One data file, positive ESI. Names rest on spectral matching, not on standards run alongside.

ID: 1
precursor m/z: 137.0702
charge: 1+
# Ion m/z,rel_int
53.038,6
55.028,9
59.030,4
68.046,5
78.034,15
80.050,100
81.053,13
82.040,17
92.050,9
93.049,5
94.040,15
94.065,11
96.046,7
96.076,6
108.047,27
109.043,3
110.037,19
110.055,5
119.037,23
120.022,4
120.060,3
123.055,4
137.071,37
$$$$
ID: Ion formula C7H9N2O+; adduct and structure open. Class: Pyridines and derivatives. Confidence 1.00. RT = 31 s.
Annotated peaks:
53.038 = C4H5+ loss of C3H4N2O
55.028 = C2H3N2+ loss of C5H6O
78.034 = C5H4N+ loss of C2H5NO
80.050 = C5H6N+ loss of C2H3NO
92.050 = C6H6N+ loss of CH3NO
94.065 = C6H8N+ loss of HNCO
137.071 = C7H9N2O+ (precursor)

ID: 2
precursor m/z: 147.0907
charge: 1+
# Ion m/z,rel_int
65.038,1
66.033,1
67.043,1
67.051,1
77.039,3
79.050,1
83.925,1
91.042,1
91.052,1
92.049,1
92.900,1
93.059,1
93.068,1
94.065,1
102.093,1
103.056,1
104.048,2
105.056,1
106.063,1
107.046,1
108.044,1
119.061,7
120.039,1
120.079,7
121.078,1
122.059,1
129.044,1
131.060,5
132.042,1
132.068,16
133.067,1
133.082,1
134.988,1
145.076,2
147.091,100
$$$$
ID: Ion C9H11N2+, likely [M+H]+ of C9H10N2; structure open. Confidence 1.00. RT = 55 s.
Candidates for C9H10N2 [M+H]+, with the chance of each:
0.46 Dimethylbenzimidazole, Cc1cc2nc[nH]c2cc1C
0.54 none of these
Annotated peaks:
65.038 = C5H5+ loss of C4H6N2
66.033 = C4H4N+ loss of C5H7N
77.039 = C6H5+ loss of C3H6N2
91.052 = C7H7+ loss of C2H4N2
92.049 = C6H6N+ loss of C3H5N
93.068 = C7H9+ loss of C2H2N2
94.065 = C6H8N+ loss of C3H3N
103.056 = C8H7+ loss of CH4N2
104.048 = C7H6N+ loss of C2H5N
119.061 = C7H7N2+ loss of C2H4
120.079 = C8H10N+ loss of HCN
131.060 = C8H7N2+ loss of CH4
147.091 = C9H11N2+ (precursor)

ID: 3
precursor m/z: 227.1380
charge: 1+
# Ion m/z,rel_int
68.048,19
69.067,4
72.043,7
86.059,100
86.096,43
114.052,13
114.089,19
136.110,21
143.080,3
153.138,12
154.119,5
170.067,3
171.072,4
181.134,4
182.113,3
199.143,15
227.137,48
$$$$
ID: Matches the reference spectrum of cyclo(L-Leu-L-4-Hyp). Formula C11H18N2O3, ion [M+H]+, structure OC1CC2C(=O)NC(CC(C)C)C(=O)N2C1. Stereochemistry is not determined. RT = 56 s.
Annotated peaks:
68.048 = C4H6N+ loss of C7H13NO3
72.043 = C3H6NO+ loss of C8H13NO2
86.059 = C4H8NO+ loss of C7H11NO2
86.096 = C5H12N+ loss of C6H7NO3
114.089 = C6H12NO+ loss of C5H7NO2
143.080 = C6H11N2O2+ loss of C5H8O
153.138 = C9H17N2+ loss of C2H2O3
181.134 = C10H17N2O+ loss of CH2O2
199.143 = C10H19N2O2+ loss of CO
227.137 = C11H19N2O3+ (precursor)

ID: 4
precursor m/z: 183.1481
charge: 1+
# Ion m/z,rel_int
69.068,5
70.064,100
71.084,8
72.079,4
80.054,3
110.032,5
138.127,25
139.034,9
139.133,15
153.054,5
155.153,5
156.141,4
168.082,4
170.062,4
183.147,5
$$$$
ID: Ion C10H19N2O+, likely [M+H]+ of C10H18N2O; structure open. Class: Carboxylic acids and derivatives. Confidence 0.93. RT = 71 s.
Annotated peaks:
69.068 = C5H9+ loss of C5H10N2O
70.064 = C4H8N+ loss of C6H11NO
71.084 = C5H11+ loss of C5H8N2O
138.127 = C9H16N+ loss of CH3NO
155.153 = C9H19N2+ loss of CO
183.147 = C10H19N2O+ (precursor)

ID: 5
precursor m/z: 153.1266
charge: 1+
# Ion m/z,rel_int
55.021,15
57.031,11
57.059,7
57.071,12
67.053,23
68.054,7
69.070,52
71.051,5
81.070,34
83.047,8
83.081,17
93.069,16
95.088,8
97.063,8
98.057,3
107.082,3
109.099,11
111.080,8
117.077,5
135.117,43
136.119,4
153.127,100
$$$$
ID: Ion formula C10H17O+; adduct and structure open. Confidence 1.00. RT = 146 s.
Annotated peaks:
57.071 = C4H9+ loss of C6H8O
67.053 = C5H7+ loss of C5H10O
69.070 = C5H9+ loss of C5H8O
81.070 = C6H9+ loss of C4H8O
93.069 = C7H9+ loss of C3H8O
97.063 = C6H9O+ loss of C4H8
109.099 = C8H13+ loss of C2H4O
111.080 = C7H11O+ loss of C3H6
135.117 = C10H15+ loss of H2O
153.127 = C10H17O+ (precursor)

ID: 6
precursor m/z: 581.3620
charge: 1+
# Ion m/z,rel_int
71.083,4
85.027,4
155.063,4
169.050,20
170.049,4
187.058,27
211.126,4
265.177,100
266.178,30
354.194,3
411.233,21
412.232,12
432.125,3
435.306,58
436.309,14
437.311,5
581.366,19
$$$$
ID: Ion C30H54NaO9+, likely [M+Na]+ of C30H54O9; structure open. Class: Fatty Acyls. Confidence 0.97. RT = 160 s.
Candidates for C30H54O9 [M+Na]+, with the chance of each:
0.24 CCCCCCC=CCCCC(CC(=O)OC(CCCCCCC)CC(=O)O)OC1OC(C)C(O)C(O)C1O
0.76 none of these
Annotated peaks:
169.050 = C8H9O4+
187.058 = C6H12NaO5+
435.306 = C24H44NaO5+ loss of C6H10O4
581.366 = C30H54NaO9+ (precursor)

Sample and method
Organism: Antarctic bacteria
Acquired on: Agilent QTOF
Sample: medium: CGA; treatment: untreated control
Dataset: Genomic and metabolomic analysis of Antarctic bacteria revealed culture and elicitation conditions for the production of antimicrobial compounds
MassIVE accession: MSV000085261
